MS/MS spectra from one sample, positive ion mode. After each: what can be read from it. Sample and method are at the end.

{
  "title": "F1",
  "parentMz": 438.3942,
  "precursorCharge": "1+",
  "peaks": [[55.0551, 65, "C4H7+"], [62.0608, 34], [72.0451, 999, "C3H6NO+"], [83.0861, 28], [88.1126, 28], [89.0602, 56], [90.0555, 47, "C3H8NO2+"], [102.1282, 34], [133.0857, 40], [134.1158, 18], [154.1225, 350, "C9H16NO+"], [158.0592, 19], [171.9629, 20], [239.1490, 75], [285.2190, 19], [369.6693, 21]]
}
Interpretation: Tentative composition C27H52NO3+. Estimated probability 0.60. Retention 278 s. Energy setting: 40.

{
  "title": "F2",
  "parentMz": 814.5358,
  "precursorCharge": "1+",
  "peaks": [[57.0708, 113, "C4H9+"], [60.0815, 54, "C3H10N+"], [63.9118, 44], [67.0550, 205, "C5H7+"], [69.0706, 89, "C5H9+"], [71.0736, 231], [71.0860, 48, "C5H11+"], [79.0547, 126, "C6H7+"], [81.0705, 106, "C6H9+"], [86.0969, 999, "C5H12N+"], [91.0547, 273, "C7H7+"], [93.0702, 57, "C7H9+"], [95.0859, 115, "C7H11+"], [105.0705, 117, "C8H9+"], [117.0704, 72, "C9H9+"], [119.0857, 42, "C9H11+"], [124.9999, 270], [131.0856, 46, "C10H11+"], [146.9817, 585, "C2H5NaO4P+"], [184.0731, 866], [208.7890, 41], [231.9932, 45], [537.2114, 41], [609.4891, 67], [631.4695, 797], [673.5148, 84], [755.4620, 473, "C42H69NaO8P+"], [814.5352, 302, "C45H78NNaO8P+ (precursor)"]]
}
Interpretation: Composition C45H78NNaO8P+; not identified further. Likely class: Glycerophospholipids. Estimated probability 0.94. Retention 330 s. Energy setting: 40.

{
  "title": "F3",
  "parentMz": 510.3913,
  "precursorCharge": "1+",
  "peaks": [[60.0815, 106, "C3H10N+"], [63.0020, 22], [71.0734, 34], [86.0970, 249, "C5H12N+"], [87.8936, 21], [88.1124, 71], [98.9845, 41], [104.1072, 999, "C5H14NO+"], [125.0000, 150, "C2H6O4P+"], [184.0731, 178, "C5H15NO4P+"], [198.1242, 24], [266.9607, 21], [300.8453, 25], [310.6781, 23], [381.2683, 23], [510.3907, 330, "C26H57NO6P+ (precursor)"]]
}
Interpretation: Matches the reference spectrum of LPC O-18:0: C26H56NO6P, ion [M+H]+. Branching and the place of the chain on the backbone are not determined. Belongs to ether lysophosphatidylcholine. Retention 129 s. Energy setting: 40.

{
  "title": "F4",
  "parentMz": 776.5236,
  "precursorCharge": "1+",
  "peaks": [[55.0550, 19], [56.0504, 14], [60.0816, 66, "C3H10N+"], [67.0549, 29], [69.0706, 14], [71.0736, 37], [79.0548, 37], [81.0704, 32], [83.0862, 11], [86.0970, 301, "C5H12N+"], [91.0548, 39], [93.0703, 21], [95.0860, 27], [98.9846, 32], [104.1072, 22], [105.0700, 14], [109.1018, 11], [117.0699, 14], [121.1013, 10], [124.9999, 200], [131.0856, 12], [184.0731, 999], [385.2677, 11], [474.4845, 10], [542.2285, 12], [635.5023, 112, "C40H68NaO4+"], [745.7255, 10]]
}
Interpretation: Composition C42H76NNaO8P+; not identified further. Likely class: Glycerophospholipids. Estimated probability 0.99. Retention 378 s. Energy setting: 40.

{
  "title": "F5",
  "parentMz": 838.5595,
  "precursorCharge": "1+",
  "peaks": [[60.0815, 47], [67.0548, 51, "C5H7+"], [69.0706, 25], [71.0735, 31], [79.0547, 30], [81.0704, 37], [86.0969, 324], [91.0547, 28], [91.0889, 12], [93.0700, 25], [95.0858, 20], [97.1015, 22], [98.9845, 45, "H4O4P+"], [104.1074, 43], [107.0859, 20], [109.1014, 16], [124.9997, 206, "C2H6O4P+"], [167.0217, 15], [184.0730, 999, "C5H15NO4P+"], [339.2887, 171, "C21H39O3+"], [385.2731, 97], [558.4926, 16], [702.5118, 15]]
}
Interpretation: Composition C46H81NO10P+; not identified further. Likely class: Glycerophospholipids. Another ion of the same compound would help confirm this. Estimated probability 0.95. Retention 271 s. Energy setting: 40.

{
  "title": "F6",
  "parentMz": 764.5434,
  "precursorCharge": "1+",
  "peaks": [[55.0551, 66, "C4H7+"], [57.0707, 125, "C4H9+"], [60.0816, 64], [67.0550, 217, "C5H7+"], [69.0706, 63, "C5H9+"], [71.0736, 38], [71.0862, 77, "C5H11+"], [79.0548, 76, "C6H7+"], [81.0704, 265, "C6H9+"], [83.0861, 62, "C6H11+"], [85.1017, 32], [86.0969, 271], [91.0547, 63, "C7H7+"], [93.0704, 54, "C7H9+"], [95.0860, 172, "C7H11+"], [98.9844, 46, "H4O4P+"], [104.1073, 23], [105.0702, 27], [109.1015, 69, "C8H13+"], [121.1015, 26], [123.1170, 35], [124.9998, 183, "C2H6O4P+"], [133.1015, 20], [184.0730, 999, "C5H15NO4P+"], [313.2740, 26], [337.2731, 26], [575.5022, 736, "C37H67O4+"], [623.4985, 101]]
}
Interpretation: Tentative composition C40H79NO10P+. Likely class: Glycerophospholipids. Estimated probability 0.80. Retention 350 s. Energy setting: 40.

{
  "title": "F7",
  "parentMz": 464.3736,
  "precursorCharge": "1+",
  "peaks": [[55.0354, 39], [57.0707, 98, "C4H9+"], [60.0815, 56, "C3H10N+"], [74.0971, 999, "C4H12N+"], [86.0970, 54, "C5H12N+"], [88.1125, 105, "C5H14N+"], [92.9387, 38], [102.1280, 80, "C6H16N+"], [124.9998, 80], [171.1378, 112, "C10H19O2+"], [196.7687, 37]]
}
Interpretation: Tentative composition C28H50NO4+. Estimated probability 0.78. Retention 182 s. Energy setting: 40.

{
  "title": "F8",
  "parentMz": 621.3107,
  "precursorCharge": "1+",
  "peaks": [[57.0708, 799, "C4H9+"], [83.0497, 273, "C5H7O+"], [91.0547, 153, "C7H7+"], [105.0703, 87, "C8H9+"], [119.0857, 80, "C9H11+"], [141.0696, 146, "C11H9+"], [143.0854, 82, "C11H11+"], [147.0204, 154, "C5H8O3P+"], [147.1166, 537, "C11H15+"], [159.0803, 207, "C11H11O+"], [175.0156, 113, "C6H8O4P+"], [213.1635, 64, "C16H21+"], [215.1428, 214, "C15H19O+"], [223.0514, 979], [241.0621, 170, "C11H14O4P+"], [243.1741, 76, "C17H23O+"], [244.9969, 182], [271.2050, 336, "C19H27O+"], [279.1138, 398], [321.0282, 79], [335.1764, 345], [377.0905, 63, "C15H23O7P2+"], [397.0594, 72], [433.1530, 120], [453.1212, 201], [509.1838, 769, "C25H35O7P2+"], [565.2470, 240], [621.3098, 999, "C33H51O7P2+ (precursor)"]]
}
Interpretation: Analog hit: Bis (2,4-di-tert-butylphenyl) pentaerythritol diphosphite | CC(C)(C)c1ccc(OP2OCC3(CO2)COP(Oc2ccc(C(C)(C)C)cc2C(C)(C)C)OC3)c(C(C)(C)C)c1 | [M+H]+ | delta +15.9949 | +O. That gives C33H50O7P2 ([M+H]+). Likely change: an extra oxygen (hydroxylated or oxidized form). The link is tentative. Retention 193 s. Energy setting: 40.

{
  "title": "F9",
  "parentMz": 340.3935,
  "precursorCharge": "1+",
  "peaks": [[53.0095, 23], [57.0708, 41, "C4H9+"], [58.0658, 31, "C3H8N+"], [60.0816, 192, "C3H10N+"], [68.9371, 32], [68.9413, 23], [69.0710, 20, "C5H9+"], [71.0861, 20, "C5H11+"], [74.0969, 22, "C4H12N+"], [83.0506, 17], [340.3928, 999, "C23H50N+ (precursor)"]]
}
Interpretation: Composition C23H50N+; not identified further. Likely class: Organonitrogen compounds. Estimated probability 1.00. Retention 153 s. Energy setting: 40.
Chance of each structure for C23H50N [M]+: Eicosyltrimethylammonium, CCCCCCCCCCCCCCCCCCCC[N+](C)(C)C, p=0.30; CC(C)CCCC(C)CCCC(C)CCCC(C)CC[N+](C)(C)C, p=0.04; other, p=0.66

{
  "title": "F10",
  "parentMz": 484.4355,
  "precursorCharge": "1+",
  "peaks": [[57.0343, 28], [57.0706, 43, "C4H9+"], [58.0656, 19], [60.0816, 87, "C3H10N+"], [64.0611, 15], [71.0862, 28], [74.0970, 52, "C4H12N+"], [85.0289, 999, "C4H5O2+"], [88.1126, 39], [89.0601, 62], [93.0157, 14], [95.0858, 19], [102.1277, 18], [133.0857, 40], [144.1014, 20], [156.8338, 13], [185.1923, 17], [206.0675, 17], [307.0946, 15], [327.2017, 36], [333.6910, 15], [425.3625, 35], [467.3566, 19], [484.4334, 598, "C29H58NO4+ (precursor)"]]
}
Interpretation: acylcarnitine; CAR 22:0; C29H57NO4; [M+H]+. Retention 214 s. Energy setting: 40.

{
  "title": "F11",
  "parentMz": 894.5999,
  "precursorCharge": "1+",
  "peaks": [[71.0736, 41], [86.0969, 300, "C5H12N+"], [98.9844, 48, "H4O4P+"], [104.1071, 29], [124.9998, 214, "C2H6O4P+"], [184.0730, 999, "C5H15NO4P+"], [894.6034, 26, "C53H85NO8P+ (precursor)"]]
}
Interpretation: Level 4: C53H85NO8P+. Retention 282 s. Energy setting: 40.

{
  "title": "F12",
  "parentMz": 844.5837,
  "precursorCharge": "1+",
  "peaks": [[60.0816, 54, "C3H10N+"], [67.0550, 13], [71.0737, 35], [86.0969, 342, "C5H12N+"], [91.0550, 10], [98.9847, 50], [104.1075, 26], [124.9999, 204], [184.0730, 999], [479.0462, 12], [544.6693, 11], [641.4335, 12], [844.5751, 25]]
}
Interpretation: Composition C47H84NNaO8P+; not identified further. Likely class: Glycerophospholipids. Another ion of the same compound would help confirm this. Estimated probability 0.96. Retention 362 s. Energy setting: 40.

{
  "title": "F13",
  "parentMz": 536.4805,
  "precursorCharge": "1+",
  "peaks": [[60.0817, 83, "C3H10N+"], [88.1127, 14], [98.9848, 42, "H4O4P+"], [102.1281, 999, "C6H16N+"], [167.9835, 15], [256.7314, 15], [346.6814, 13], [384.1509, 15]]
}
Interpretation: Precursor ion composition C30H67NO4P+; no structure assigned. Retention 271 s. Energy setting: 40.

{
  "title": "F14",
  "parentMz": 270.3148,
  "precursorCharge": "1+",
  "peaks": [[57.0706, 81, "C4H9+"], [68.8938, 60], [71.0864, 37, "C5H11+"], [81.0706, 27], [153.1612, 18], [270.3149, 999, "C18H40N+ (precursor)"]]
}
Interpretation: Composition C18H40N+; not identified further. Likely class: Organonitrogen compounds. Estimated probability 1.00. Retention 83 s. Energy setting: 40.

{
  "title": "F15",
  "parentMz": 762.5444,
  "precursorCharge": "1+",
  "peaks": [[56.0502, 16], [60.0816, 49, "C3H10N+"], [67.0061, 12], [71.0737, 36], [86.0970, 268, "C5H12N+"], [98.9845, 47, "H4O4P+"], [104.1073, 25], [125.0000, 185, "C2H6O4P+"], [184.0732, 999, "C5H15NO4P+"], [243.9082, 14], [333.3561, 15], [717.4996, 17], [762.5356, 18]]
}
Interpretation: Lipid: PC O-36:7 (C44H76NO7P, [M+H]+). Retention 294 s. Energy setting: 40.

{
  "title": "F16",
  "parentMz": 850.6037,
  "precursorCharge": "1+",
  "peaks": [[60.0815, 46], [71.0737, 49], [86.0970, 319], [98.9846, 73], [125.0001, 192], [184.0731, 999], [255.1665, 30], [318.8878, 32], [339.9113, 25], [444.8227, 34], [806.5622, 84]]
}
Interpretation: Unknown. Retention 377 s. Energy setting: 40.

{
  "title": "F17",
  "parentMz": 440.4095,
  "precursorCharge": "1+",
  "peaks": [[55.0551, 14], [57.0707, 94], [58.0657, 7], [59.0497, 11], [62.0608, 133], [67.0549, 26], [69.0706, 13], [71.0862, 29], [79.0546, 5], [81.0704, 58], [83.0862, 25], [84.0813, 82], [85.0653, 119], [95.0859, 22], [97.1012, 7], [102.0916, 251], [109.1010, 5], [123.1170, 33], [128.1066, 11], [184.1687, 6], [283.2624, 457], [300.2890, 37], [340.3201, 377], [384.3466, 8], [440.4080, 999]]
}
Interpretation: Not annotated. Retention 129 s. Energy setting: 40.

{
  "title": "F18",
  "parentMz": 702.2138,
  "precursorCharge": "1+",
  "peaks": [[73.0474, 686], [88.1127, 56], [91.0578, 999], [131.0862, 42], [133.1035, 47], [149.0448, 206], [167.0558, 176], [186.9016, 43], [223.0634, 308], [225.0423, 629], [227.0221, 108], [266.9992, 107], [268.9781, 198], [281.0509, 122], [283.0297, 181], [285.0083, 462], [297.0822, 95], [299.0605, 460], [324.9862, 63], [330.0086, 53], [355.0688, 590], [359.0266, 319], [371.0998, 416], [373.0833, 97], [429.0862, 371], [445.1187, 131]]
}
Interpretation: Unknown. Retention 213 s. Energy setting: 40.

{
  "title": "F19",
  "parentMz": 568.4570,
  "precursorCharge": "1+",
  "peaks": [[54.9487, 28], [55.0551, 32], [57.0708, 143, "C4H9+"], [62.0608, 61, "C2H8NO+"], [67.0551, 68, "C5H7+"], [71.0863, 55, "C5H11+"], [79.0544, 30], [81.0705, 398, "C6H9+"], [84.0813, 242, "C5H10N+"], [85.1020, 37, "C6H13+"], [95.0862, 95, "C7H11+"], [102.0917, 822, "C5H12NO+"], [123.1170, 337, "C9H15+"], [128.1069, 62, "C7H14NO+"], [184.0737, 50], [219.1305, 31], [311.2936, 762, "C20H39O2+"], [311.3265, 54], [368.3514, 915, "C23H46NO2+"], [568.4568, 999, "C33H62NO6+ (precursor)"]]
}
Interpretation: C33H62NO6+; most likely C33H61NO6 as [M+H]+. No structure assigned. Likely class: Fatty Acyls. Estimated probability 0.96. Retention 287 s. Energy setting: 40.
Chance of each structure for C33H61NO6 [M+H]+: CCCCCCCCCCCCCCCCCC(=O)OCCN1C(C)(C)CC(OC(=O)CCC(=O)O)CC1(C)C (in silico), p=0.22; other, p=0.78

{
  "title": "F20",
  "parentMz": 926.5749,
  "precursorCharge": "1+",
  "peaks": [[67.0549, 93, "C5H7+"], [69.0706, 49, "C5H9+"], [75.0055, 39], [79.0548, 107, "C6H7+"], [81.0705, 113, "C6H9+"], [91.0547, 142, "C7H7+"], [93.0704, 84, "C7H9+"], [95.0858, 99, "C7H11+"], [97.1015, 50, "C7H13+"], [105.0705, 70, "C8H9+"], [113.0197, 44], [117.0698, 93, "C9H9+"], [119.0862, 60, "C9H11+"], [131.0855, 57, "C10H11+"], [143.0846, 40], [328.2831, 44], [339.2877, 52], [374.9789, 47], [413.0035, 44], [526.1777, 42], [649.5195, 999], [921.0134, 48]]
}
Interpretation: Fragments are those of a phosphatidylinositol. Mass fits PI 40:7, C49H81O13P, as [M+NH4]+. Only the total of carbons and double bonds is known. Retention 298 s. Energy setting: 40.

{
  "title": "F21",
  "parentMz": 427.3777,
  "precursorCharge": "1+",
  "peaks": [[55.0550, 124, "C4H7+"], [57.0708, 339, "C4H9+"], [69.0705, 241, "C5H9+"], [71.0861, 277, "C5H11+"], [79.0548, 121, "C6H7+"], [81.0703, 196, "C6H9+"], [88.1127, 112], [93.0702, 138, "C7H9+"], [95.0862, 95, "C7H11+"], [97.0654, 101, "C6H9O+"], [97.1017, 112, "C7H13+"], [121.1012, 259, "C9H13+"], [139.1115, 499, "C9H15O+"], [172.9239, 62], [185.1172, 433, "C10H17O3+"], [203.1275, 999, "C10H19O4+"], [209.9151, 58], [336.2022, 71], [342.8476, 61], [406.4113, 72]]
}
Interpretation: C26H51O4+; most likely C26H50O4 as [M+H]+. No structure assigned. Likely class: Fatty Acyls. Estimated probability 0.96. Retention 284 s. Energy setting: 40.
Chance of each structure for C26H50O4 [M+H]+: bis (2ethylhexyl) sebacate, CCCCC(CC)COC(=O)CCCCCCCCC(=O)OCC(CC)CCCC, p=0.11; Dioctyl sebacate, CCCCCCCCOC(=O)CCCCCCCCC(=O)OCCCCCCCC, p=0.08; other, p=0.81

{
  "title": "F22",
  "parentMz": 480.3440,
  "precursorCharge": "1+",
  "peaks": [[55.0551, 66], [56.0503, 17], [57.0707, 18], [60.0816, 115], [62.0608, 71], [67.0550, 36], [69.0706, 68], [71.0736, 92], [71.0864, 15], [81.0705, 34, "C6H9+"], [83.0860, 44, "C6H11+"], [86.0969, 619, "C5H12N+"], [93.0700, 14, "C7H9+"], [95.0859, 39, "C7H11+"], [97.1016, 21], [98.9844, 85, "H4O4P+"], [104.1073, 663, "C5H14NO+"], [109.1010, 17], [121.1011, 22], [124.9999, 430, "C2H6O4P+"], [155.0101, 14], [181.0253, 113], [184.0730, 265, "C5H15NO4P+"], [240.0989, 43, "C8H19NO5P+"], [308.2958, 60, "C20H38NO+"], [339.2887, 338, "C21H39O3+"], [462.2964, 16], [480.3432, 999, "C24H51NO6P+ (precursor)"]]
}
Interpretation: Level 3: C24H50NO6P | [M+H]+ | LPC O-16:1 or isomer. The chain is known only by its carbons and double bonds. Compound class: ether lysophosphatidylcholine. Retention 85 s. Energy setting: 40.

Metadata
Organism: Mus musculus
Acquired on: Thermo Q Exactive Plus Orbitrap
Study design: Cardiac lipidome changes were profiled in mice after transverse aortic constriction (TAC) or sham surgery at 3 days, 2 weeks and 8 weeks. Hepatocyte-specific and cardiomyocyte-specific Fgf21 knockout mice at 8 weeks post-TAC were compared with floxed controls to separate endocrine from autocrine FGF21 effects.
Material: heart
Genotype: Fgf21 floxed control (wild type)
Treatment: transverse aortic constriction
Time: 3 days post-surgery
Method: positive ion mode, reversed phase C18
Dataset: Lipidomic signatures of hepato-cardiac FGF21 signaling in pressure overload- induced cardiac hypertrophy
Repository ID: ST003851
